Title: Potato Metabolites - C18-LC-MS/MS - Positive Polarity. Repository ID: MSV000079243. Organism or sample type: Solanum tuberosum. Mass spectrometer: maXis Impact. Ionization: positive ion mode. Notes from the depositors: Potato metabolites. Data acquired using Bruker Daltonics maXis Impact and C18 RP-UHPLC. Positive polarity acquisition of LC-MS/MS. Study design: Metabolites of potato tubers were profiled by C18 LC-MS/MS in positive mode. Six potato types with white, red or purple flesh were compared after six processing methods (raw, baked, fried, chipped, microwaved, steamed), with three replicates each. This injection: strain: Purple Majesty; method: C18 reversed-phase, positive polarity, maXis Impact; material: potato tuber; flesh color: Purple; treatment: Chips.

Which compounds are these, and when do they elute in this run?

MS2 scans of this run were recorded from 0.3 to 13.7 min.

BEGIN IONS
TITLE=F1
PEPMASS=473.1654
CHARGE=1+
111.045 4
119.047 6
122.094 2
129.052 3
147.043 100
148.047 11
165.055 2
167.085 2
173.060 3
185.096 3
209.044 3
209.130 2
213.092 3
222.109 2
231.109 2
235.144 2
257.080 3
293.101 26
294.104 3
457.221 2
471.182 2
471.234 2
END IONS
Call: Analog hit: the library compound | O=C(C=Cc1ccc(O)cc1)OCC1OC(O)C(OC2OC(CO)C(O)C(O)C2O)C(O)C1O | [M+H]+ | delta -15.9949 | -O. Likely C21H28O12, observed as [M+H]+. Treat the relationship as a lead only. RT = 4.5 min.
Peaks:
- m/z 293.101 C15H17O6+
- m/z 165.055 C9H9O3+
- m/z 147.043 C9H7O2+

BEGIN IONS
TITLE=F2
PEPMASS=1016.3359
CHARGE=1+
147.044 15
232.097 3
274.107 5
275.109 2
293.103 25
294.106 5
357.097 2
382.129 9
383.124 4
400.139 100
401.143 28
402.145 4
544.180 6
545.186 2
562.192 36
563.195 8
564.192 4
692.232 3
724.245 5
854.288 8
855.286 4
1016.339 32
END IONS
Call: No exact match. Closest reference: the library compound, COc1cc(-c2[o+]c3cccc(OC4OC(CO)C(O)C(O)C4O)c3cc2OC2OC(COC3OC(C)C(OC(=O)C=Cc4ccc(O)cc4)C(O)C3O)C(O)C(O)C2O)cc(O)c1O ([M]+ 917.2710), shifted by +99.0684 (+C5H9NO). That gives C48H58NO23+. Treat the relationship as a lead only. RT = 4.6 min.
Peaks:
- m/z 1016.339 C48H58NO23+ (precursor)
- m/z 562.192 C27H32NO12+
- m/z 400.139 C21H22NO7+
- m/z 293.103 C15H17O6+
- m/z 147.044 C9H7O2+

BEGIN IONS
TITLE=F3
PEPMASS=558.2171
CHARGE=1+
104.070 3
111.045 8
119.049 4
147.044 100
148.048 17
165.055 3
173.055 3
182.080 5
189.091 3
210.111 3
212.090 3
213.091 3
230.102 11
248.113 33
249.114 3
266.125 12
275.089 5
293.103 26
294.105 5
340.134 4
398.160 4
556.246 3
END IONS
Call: Likely formula C25H35NO13 ([M+H]+, ion C25H36NO13+). (p = 0.91). RT = 4.4 min.
Peaks:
- m/z 398.160 C22H24NO6+
- m/z 293.103 C15H17O6+
- m/z 266.125 C10H20NO7+
- m/z 248.113 C10H18NO6+
- m/z 230.102 C10H16NO5+
- m/z 182.080 C9H12NO3+
- m/z 147.044 C9H7O2+

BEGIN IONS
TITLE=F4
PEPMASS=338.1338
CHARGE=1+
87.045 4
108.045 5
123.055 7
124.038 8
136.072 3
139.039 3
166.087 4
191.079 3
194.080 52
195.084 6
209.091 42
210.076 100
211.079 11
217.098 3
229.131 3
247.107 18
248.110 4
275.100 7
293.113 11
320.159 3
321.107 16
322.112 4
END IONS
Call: Ion formula C15H20N3O6+; adduct and structure open. (p = 0.97). RT = 3.8 min.
Peaks:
- m/z 321.107 C15H17N2O6+
- m/z 293.113 C14H17N2O5+
- m/z 247.107 C13H15N2O3+
- m/z 210.076 C10H12NO4+
- m/z 209.091 C10H13N2O3+
- m/z 194.080 C10H12NO3+
- m/z 124.038 C6H6NO2+
- m/z 123.055 C6H7N2O+
- m/z 108.045 C6H6NO+
- m/z 87.045 C4H7O2+

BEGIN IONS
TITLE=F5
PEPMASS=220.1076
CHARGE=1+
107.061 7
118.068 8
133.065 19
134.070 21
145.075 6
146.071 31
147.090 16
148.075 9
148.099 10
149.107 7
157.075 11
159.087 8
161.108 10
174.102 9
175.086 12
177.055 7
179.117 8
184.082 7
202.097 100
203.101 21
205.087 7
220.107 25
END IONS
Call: Likely formula C11H13N3O2 ([M+H]+, ion C11H14N3O2+). (p = 0.95). RT = 3.8 min.
Peaks:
- m/z 220.107 C11H14N3O2+ (precursor)
- m/z 202.097 C11H12N3O+
- m/z 175.086 C10H11N2O+
- m/z 174.102 C10H12N3+
- m/z 161.108 C10H13N2+
- m/z 157.075 C10H9N2+
- m/z 149.107 C9H13N2+
- m/z 148.099 C9H12N2+•
- m/z 146.071 C8H8N3+
- m/z 145.075 C9H9N2+
- m/z 133.065 C9H9O+
- m/z 107.061 C6H7N2+

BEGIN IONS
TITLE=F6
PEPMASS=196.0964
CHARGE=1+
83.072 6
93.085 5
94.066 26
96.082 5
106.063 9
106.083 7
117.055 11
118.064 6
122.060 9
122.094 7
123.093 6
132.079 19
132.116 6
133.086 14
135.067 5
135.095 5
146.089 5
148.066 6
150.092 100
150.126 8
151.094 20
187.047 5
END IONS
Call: Likely formula C10H13NO3 ([M+H]+, ion C10H14NO3+). (p = 0.93). RT = 5.2 min.
Peaks:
- m/z 150.092 C9H12NO+
- m/z 122.060 C7H8NO+
- m/z 118.064 C8H8N+
- m/z 117.055 C5H9O3+
- m/z 94.066 C6H8N+

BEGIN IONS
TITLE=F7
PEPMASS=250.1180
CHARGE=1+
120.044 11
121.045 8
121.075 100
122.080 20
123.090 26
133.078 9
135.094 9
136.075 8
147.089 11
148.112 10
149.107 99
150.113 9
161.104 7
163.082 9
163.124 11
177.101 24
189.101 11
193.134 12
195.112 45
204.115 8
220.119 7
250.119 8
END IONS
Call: Ion formula probably C12H16N3O3+. (p = 0.84). RT = 3.8 min.
Ranked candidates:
- 0.30 Agaritine, NC(CCC(=O)NNc1ccc(CO)cc1)C(=O)O as [M+H-H2O]+
- 0.08 CCC1(O)CC(C(N)=O)NC1=C1N=CC=CC1=O as [M+H]+
- 0.06 CCN1C(=O)CN(C(=O)O)Cc2ccc(N)cc21 as [M+H]+
- 0.56 other
Peaks:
- m/z 250.119 C12H16N3O3+ (precursor)
- m/z 195.112 C10H15N2O2+
- m/z 189.101 C11H13N2O+
- m/z 177.101 C10H13N2O+
- m/z 149.107 C9H13N2+
- m/z 148.112 C10H14N+
- m/z 136.075 C8H10NO+
- m/z 123.090 C7H11N2+
- m/z 121.075 C7H9N2+
- m/z 120.044 C7H6NO+

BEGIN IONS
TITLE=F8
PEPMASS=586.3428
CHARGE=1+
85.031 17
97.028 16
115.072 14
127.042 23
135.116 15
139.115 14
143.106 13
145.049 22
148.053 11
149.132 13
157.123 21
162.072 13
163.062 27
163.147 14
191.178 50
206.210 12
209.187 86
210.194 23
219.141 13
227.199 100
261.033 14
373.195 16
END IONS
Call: Ion formula C26H52NO13+; adduct and structure open. (p = 0.99). RT = 6.1 min.
Peaks:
- m/z 227.199 C14H27O2+
- m/z 163.147 C12H19+
- m/z 163.062 C9H9NO2+•
- m/z 157.123 C9H17O2+
- m/z 149.132 C11H17+
- m/z 145.049 C6H9O4+
- m/z 143.106 C8H15O2+
- m/z 135.116 C10H15+
- m/z 97.028 C5H5O2+

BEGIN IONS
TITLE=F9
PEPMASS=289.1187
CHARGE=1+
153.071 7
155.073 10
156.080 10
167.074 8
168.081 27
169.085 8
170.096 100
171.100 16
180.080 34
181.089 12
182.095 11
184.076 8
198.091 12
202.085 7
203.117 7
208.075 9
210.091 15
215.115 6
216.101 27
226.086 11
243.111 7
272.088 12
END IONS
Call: Likely formula C15H16N2O4 ([M+H]+, ion C15H17N2O4+). (p = 0.97). RT = 4.2 min.
Ranked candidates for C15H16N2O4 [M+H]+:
- 0.49 O=C(O)CCC1NC(C(=O)O)Cc2c1[nH]c1ccccc21
- 0.09 O=C(O)CCC1(C(=O)O)NCCc2c1[nH]c1ccccc21
- 0.42 other
Peaks:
- m/z 243.111 C14H15N2O2+
- m/z 226.086 C14H12NO2+
- m/z 216.101 C13H14NO2+
- m/z 210.091 C14H12NO+
- m/z 208.075 C14H10NO+
- m/z 203.117 C12H15N2O+
- m/z 202.085 C12H12NO2+
- m/z 198.091 C13H12NO+
- m/z 184.076 C12H10NO+
- m/z 182.095 C13H12N+
- m/z 181.089 C13H11N+•
- m/z 180.080 C13H10N+
- m/z 170.096 C12H12N+
- m/z 168.081 C12H10N+
- m/z 156.080 C11H10N+

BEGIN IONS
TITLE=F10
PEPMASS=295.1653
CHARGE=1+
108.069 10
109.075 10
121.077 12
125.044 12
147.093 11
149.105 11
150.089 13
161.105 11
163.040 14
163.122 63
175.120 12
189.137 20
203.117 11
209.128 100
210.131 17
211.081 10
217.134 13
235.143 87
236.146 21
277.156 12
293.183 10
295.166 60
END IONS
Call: Likely formula C15H22N2O4 ([M+H]+, ion C15H23N2O4+). (p = 0.87). RT = 4.2 min.
Peaks:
- m/z 295.166 C15H23N2O4+ (precursor)
- m/z 277.156 C15H21N2O3+
- m/z 235.143 C13H19N2O2+
- m/z 217.134 C13H17N2O+
- m/z 209.128 C11H17N2O2+
- m/z 203.117 C12H15N2O+
- m/z 163.122 C10H15N2+
- m/z 163.040 C9H7O3+
- m/z 147.093 C9H11N2+
- m/z 121.077 C7H9N2+
- m/z 109.075 C6H9N2+
- m/z 108.069 C6H8N2+•

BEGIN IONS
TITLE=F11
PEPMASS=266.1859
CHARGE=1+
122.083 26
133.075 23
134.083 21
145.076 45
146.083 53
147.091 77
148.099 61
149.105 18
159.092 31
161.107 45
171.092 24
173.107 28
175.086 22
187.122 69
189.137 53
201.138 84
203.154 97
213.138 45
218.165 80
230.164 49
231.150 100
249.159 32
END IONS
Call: Ion formula probably C14H24N3O2+. (p = 0.56). RT = 3.8 min.
Peaks:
- m/z 249.159 C14H21N2O2+
- m/z 231.150 C14H19N2O+
- m/z 230.164 C14H20N3+
- m/z 218.165 C13H20N3+
- m/z 213.138 C14H17N2+
- m/z 203.154 C13H19N2+
- m/z 201.138 C13H17N2+
- m/z 189.137 C12H17N2+
- m/z 187.122 C12H15N2+
- m/z 173.107 C11H13N2+
- m/z 171.092 C11H11N2+
- m/z 161.107 C10H13N2+
- m/z 148.099 C9H12N2+•
- m/z 147.091 C9H11N2+
- m/z 146.083 C9H10N2+•
- m/z 145.076 C9H9N2+
- m/z 134.083 C8H10N2+•
- m/z 133.075 C8H9N2+
- m/z 122.083 C7H10N2+•

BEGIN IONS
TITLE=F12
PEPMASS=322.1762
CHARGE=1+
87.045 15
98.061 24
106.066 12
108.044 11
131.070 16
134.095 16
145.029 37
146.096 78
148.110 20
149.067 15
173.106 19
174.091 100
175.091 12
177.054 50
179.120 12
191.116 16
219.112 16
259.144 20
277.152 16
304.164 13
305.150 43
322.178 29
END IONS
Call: Likely formula C16H23N3O4 ([M+H]+, ion C16H24N3O4+). (p = 0.73). RT = 4.1 min.
Peaks:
- m/z 322.178 C16H24N3O4+ (precursor)
- m/z 305.150 C16H21N2O4+
- m/z 304.164 C16H22N3O3+
- m/z 259.144 C15H19N2O2+
- m/z 219.112 C12H15N2O2+
- m/z 191.116 C11H15N2O+
- m/z 177.054 C10H9O3+
- m/z 174.091 C11H12NO+
- m/z 173.106 C11H13N2+
- m/z 146.096 C10H12N+
- m/z 145.029 C9H5O2+
- m/z 131.070 C6H11O3+
- m/z 108.044 C6H6NO+
- m/z 106.066 C7H8N+
- m/z 98.061 C5H8NO+

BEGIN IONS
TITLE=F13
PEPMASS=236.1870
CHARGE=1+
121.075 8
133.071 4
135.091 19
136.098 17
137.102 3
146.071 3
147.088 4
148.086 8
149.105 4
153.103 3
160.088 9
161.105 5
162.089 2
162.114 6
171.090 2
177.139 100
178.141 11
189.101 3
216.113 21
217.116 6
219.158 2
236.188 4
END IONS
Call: Likely formula C12H21N5 ([M+H]+, ion C12H22N5+). (p = 0.93). RT = 4.3 min.
Peaks:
- m/z 236.188 C12H22N5+ (precursor)
- m/z 177.139 C11H17N2+
- m/z 148.086 C8H10N3+
- m/z 136.098 C8H12N2+•
- m/z 135.091 C8H11N2+
- m/z 121.075 C7H9N2+

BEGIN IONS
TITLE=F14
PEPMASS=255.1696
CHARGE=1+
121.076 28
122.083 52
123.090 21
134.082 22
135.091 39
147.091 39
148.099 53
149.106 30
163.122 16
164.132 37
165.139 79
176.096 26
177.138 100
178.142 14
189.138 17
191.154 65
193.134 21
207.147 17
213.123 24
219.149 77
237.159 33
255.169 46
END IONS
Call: Likely formula C13H22N2O3 ([M+H]+, ion C13H23N2O3+). (p = 0.79). RT = 4.9 min.
Peaks:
- m/z 255.169 C13H23N2O3+ (precursor)
- m/z 237.159 C13H21N2O2+
- m/z 219.149 C13H19N2O+
- m/z 213.123 C10H17N2O3+
- m/z 193.134 C11H17N2O+
- m/z 191.154 C12H19N2+
- m/z 189.138 C12H17N2+
- m/z 177.138 C11H17N2+
- m/z 165.139 C10H17N2+
- m/z 164.132 C10H16N2+•
- m/z 163.122 C10H15N2+
- m/z 149.106 C9H13N2+
- m/z 148.099 C9H12N2+•
- m/z 135.091 C8H11N2+
- m/z 134.082 C5H12NO3+
- m/z 122.083 C7H10N2+•
- m/z 121.076 C7H9N2+

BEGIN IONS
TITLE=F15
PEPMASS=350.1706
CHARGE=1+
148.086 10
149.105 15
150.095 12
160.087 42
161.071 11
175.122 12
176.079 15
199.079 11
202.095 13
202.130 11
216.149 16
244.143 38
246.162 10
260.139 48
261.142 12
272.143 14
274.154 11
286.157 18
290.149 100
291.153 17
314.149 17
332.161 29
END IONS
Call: Likely formula C17H23N3O5 ([M+H]+, ion C17H24N3O5+). (p = 0.91). RT = 4.5 min.
Peaks:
- m/z 332.161 C17H22N3O4+
- m/z 314.149 C17H20N3O3+
- m/z 290.149 C15H20N3O3+
- m/z 274.154 C15H20N3O2+
- m/z 260.139 C14H18N3O2+
- m/z 244.143 C14H18N3O+
- m/z 216.149 C13H18N3+
- m/z 175.122 C11H15N2+
- m/z 161.071 C9H9N2O+
- m/z 160.087 C9H10N3+

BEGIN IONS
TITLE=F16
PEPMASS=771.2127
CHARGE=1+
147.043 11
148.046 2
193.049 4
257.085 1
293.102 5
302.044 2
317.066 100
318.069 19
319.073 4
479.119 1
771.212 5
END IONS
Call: Ion formula C37H39O18+; adduct and structure open. (p = 1.00). RT = 5.1 min.
Peaks:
- m/z 771.212 C37H39O18+ (precursor)
- m/z 317.066 C16H13O7+
- m/z 293.102 C15H17O6+
- m/z 147.043 C9H7O2+

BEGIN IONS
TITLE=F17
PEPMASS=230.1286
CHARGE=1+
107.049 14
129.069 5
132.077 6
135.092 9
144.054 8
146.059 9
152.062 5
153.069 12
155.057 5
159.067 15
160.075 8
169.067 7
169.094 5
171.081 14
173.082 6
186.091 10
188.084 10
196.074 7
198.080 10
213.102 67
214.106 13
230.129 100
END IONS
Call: Ion formula C13H16N3O+; adduct and structure open. (p = 0.98). RT = 4.3 min.
Peaks:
- m/z 230.129 C13H16N3O+ (precursor)
- m/z 213.102 C13H13N2O+
- m/z 198.080 C12H10N2O+•
- m/z 186.091 C12H12NO+
- m/z 171.081 C12H11O+
- m/z 160.075 C10H10NO+
- m/z 159.067 C10H9NO+•
- m/z 153.069 C12H9+
- m/z 135.092 C8H11N2+
- m/z 129.069 C10H9+
- m/z 107.049 C7H7O+

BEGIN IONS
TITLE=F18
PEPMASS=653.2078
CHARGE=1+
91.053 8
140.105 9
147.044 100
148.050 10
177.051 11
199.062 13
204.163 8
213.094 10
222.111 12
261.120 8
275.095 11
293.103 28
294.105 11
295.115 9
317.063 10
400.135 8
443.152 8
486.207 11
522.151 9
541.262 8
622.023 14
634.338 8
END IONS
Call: Ion formula C30H37O16+; adduct and structure open. (p = 0.97). RT = 5.0 min.
Peaks:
- m/z 317.063 C16H13O7+
- m/z 295.115 C15H19O6+
- m/z 293.103 C15H17O6+
- m/z 147.044 C9H7O2+
- m/z 91.053 C7H7+

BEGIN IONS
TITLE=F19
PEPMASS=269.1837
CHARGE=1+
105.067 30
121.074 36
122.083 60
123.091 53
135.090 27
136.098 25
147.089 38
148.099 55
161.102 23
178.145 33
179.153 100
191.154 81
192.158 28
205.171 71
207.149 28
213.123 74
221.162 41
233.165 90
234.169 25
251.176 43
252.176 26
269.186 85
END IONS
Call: Likely formula C14H24N2O3 ([M+H]+, ion C14H25N2O3+). (p = 0.95). RT = 5.3 min.
Peaks:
- m/z 269.186 C14H25N2O3+ (precursor)
- m/z 251.176 C14H23N2O2+
- m/z 233.165 C14H21N2O+
- m/z 213.123 C10H17N2O3+
- m/z 207.149 C12H19N2O+
- m/z 205.171 C13H21N2+
- m/z 191.154 C12H19N2+
- m/z 179.153 C11H19N2+
- m/z 178.145 C8H20NO3+
- m/z 148.099 C9H12N2+•
- m/z 135.090 C8H11N2+
- m/z 123.091 C7H11N2+
- m/z 122.083 C7H10N2+•

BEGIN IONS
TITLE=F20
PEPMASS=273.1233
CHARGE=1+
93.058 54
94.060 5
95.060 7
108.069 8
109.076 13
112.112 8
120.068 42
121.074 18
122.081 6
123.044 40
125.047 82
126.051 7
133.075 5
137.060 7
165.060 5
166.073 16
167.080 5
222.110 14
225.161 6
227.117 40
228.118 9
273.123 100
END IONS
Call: Likely formula C15H16N2O3 ([M+H]+, ion C15H17N2O3+). (p = 0.92). RT = 3.9 min.
Peaks:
- m/z 273.123 C15H17N2O3+ (precursor)
- m/z 227.117 C14H15N2O+
- m/z 167.080 C8H11N2O2+
- m/z 166.073 C8H10N2O2+•
- m/z 137.060 C8H9O2+
- m/z 133.075 C8H9N2+
- m/z 125.047 C6H7NO2+•
- m/z 123.044 C7H7O2+
- m/z 120.068 C7H8N2+•
- m/z 109.076 C6H9N2+
- m/z 108.069 C6H8N2+•
- m/z 93.058 C6H7N+•

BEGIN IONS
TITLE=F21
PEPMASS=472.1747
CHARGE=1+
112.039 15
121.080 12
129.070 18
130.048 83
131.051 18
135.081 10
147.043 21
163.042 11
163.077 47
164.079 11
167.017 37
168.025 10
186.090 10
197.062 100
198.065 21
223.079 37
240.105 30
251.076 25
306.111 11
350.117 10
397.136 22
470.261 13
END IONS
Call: Likely formula C20H29N3O8S ([M+H]+, ion C20H30N3O8S+). (p = 0.93). RT = 5.2 min.
Ranked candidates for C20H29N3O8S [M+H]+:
- 0.11 CC(C)(C)c1cc(O)c(SCC(NC(=O)CCC(N)C(=O)O)C(=O)NCC(=O)O)cc1O
- 0.89 other
Peaks:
- m/z 350.117 C16H20N3O4S+
- m/z 251.076 C9H15O8+
- m/z 240.105 C12H18NO2S+
- m/z 223.079 C12H15O2S+
- m/z 197.062 C10H13O2S+
- m/z 186.090 C12H12NO+
- m/z 167.017 C8H7O2S+
- m/z 163.042 C6H11O3S+
- m/z 147.043 C9H7O2+
- m/z 135.081 C9H11O+
- m/z 129.070 C10H9+
- m/z 121.080 C4H13N2S+
- m/z 112.039 C5H6NO2+

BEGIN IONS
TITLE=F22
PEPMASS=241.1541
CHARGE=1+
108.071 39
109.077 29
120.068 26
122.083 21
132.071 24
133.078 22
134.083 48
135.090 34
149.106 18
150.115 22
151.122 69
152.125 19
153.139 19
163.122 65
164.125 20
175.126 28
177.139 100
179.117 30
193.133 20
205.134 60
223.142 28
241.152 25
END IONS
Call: Likely formula C12H20N2O3 ([M+H]+, ion C12H21N2O3+). (p = 0.97). RT = 4.6 min.
Peaks:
- m/z 241.152 C12H21N2O3+ (precursor)
- m/z 205.134 C12H17N2O+
- m/z 193.133 C11H17N2O+
- m/z 179.117 C10H15N2O+
- m/z 177.139 C11H17N2+
- m/z 163.122 C10H15N2+
- m/z 153.139 C9H17N2+
- m/z 151.122 C9H15N2+
- m/z 150.115 C9H14N2+•
- m/z 135.090 C8H11N2+
- m/z 134.083 C8H10N2+•
- m/z 122.083 C7H10N2+•
- m/z 120.068 C7H8N2+•

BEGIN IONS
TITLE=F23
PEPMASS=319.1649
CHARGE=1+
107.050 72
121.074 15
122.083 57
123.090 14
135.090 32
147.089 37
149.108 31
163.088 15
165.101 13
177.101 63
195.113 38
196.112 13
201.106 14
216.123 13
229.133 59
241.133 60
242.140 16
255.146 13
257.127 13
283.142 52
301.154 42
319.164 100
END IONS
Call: Likely formula C17H22N2O4 ([M+H]+, ion C17H23N2O4+). (p = 0.95). RT = 4.8 min.
Peaks:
- m/z 319.164 C17H23N2O4+ (precursor)
- m/z 301.154 C17H21N2O3+
- m/z 283.142 C17H19N2O2+
- m/z 257.127 C15H17N2O2+
- m/z 255.146 C13H21NO4+•
- m/z 241.133 C15H17N2O+
- m/z 229.133 C14H17N2O+
- m/z 216.123 C10H18NO4+
- m/z 196.112 C14H14N+
- m/z 195.113 C10H15N2O2+
- m/z 177.101 C10H13N2O+
- m/z 165.101 C9H13N2O+
- m/z 163.088 C9H11N2O+
- m/z 149.108 C9H13N2+
- m/z 122.083 C7H10N2+•
- m/z 107.050 C7H7O+

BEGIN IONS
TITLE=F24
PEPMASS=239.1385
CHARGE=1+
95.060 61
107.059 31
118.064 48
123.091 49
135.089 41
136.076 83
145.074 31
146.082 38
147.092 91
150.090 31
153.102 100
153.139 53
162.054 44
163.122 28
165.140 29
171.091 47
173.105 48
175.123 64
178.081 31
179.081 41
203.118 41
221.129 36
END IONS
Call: Ion formula probably C12H19N2O3+. (p = 0.58). RT = 4.2 min.
Ranked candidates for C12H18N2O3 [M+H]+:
- 0.11 N-[3-[bis(2-hydroxyethyl)amino]phenyl]acetamide, CC(=O)Nc1cccc(N(CCO)CCO)c1
- 0.89 other
Peaks:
- m/z 221.129 C12H17N2O2+
- m/z 203.118 C12H15N2O+
- m/z 179.081 C9H11N2O2+
- m/z 175.123 C11H15N2+
- m/z 171.091 C11H11N2+
- m/z 165.140 C10H17N2+
- m/z 163.122 C10H15N2+
- m/z 162.054 C9H8NO2+
- m/z 153.139 C9H17N2+
- m/z 153.102 C8H13N2O+
- m/z 150.090 C9H12NO+
- m/z 147.092 C9H11N2+
- m/z 146.082 C6H12NO3+
- m/z 136.076 C8H10NO+
- m/z 123.091 C7H11N2+
- m/z 118.064 C8H8N+
- m/z 107.059 C6H7N2+
- m/z 95.060 C5H7N2+
